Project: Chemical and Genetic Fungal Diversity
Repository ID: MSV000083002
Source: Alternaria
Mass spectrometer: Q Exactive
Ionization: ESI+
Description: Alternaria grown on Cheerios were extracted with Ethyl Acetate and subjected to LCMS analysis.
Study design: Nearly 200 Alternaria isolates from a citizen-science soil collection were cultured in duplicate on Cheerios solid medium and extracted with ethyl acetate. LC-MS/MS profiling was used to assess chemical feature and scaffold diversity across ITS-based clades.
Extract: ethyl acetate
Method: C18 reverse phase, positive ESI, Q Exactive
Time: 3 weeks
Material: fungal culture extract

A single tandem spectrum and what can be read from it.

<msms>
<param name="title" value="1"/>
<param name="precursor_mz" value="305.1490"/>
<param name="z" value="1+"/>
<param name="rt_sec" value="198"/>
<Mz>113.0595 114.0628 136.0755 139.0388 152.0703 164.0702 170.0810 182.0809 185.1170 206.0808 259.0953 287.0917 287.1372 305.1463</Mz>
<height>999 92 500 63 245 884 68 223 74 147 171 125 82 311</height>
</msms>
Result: Ion formula probably C16H21N2O4+. (p = 0.86).
Peaks:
- 113.0595 C6H9O2+
- 136.0755 C8H10NO+
- 139.0388 C7H7O3+
- 152.0703 C8H10NO2+
- 164.0702 C9H10NO2+
- 170.0810 C8H12NO3+
- 182.0809 C9H12NO3+
- 185.1170 C10H17O3+
- 206.0808 C11H12NO3+
- 259.0953 C15H15O4+
- 305.1463 C16H21N2O4+ precursor
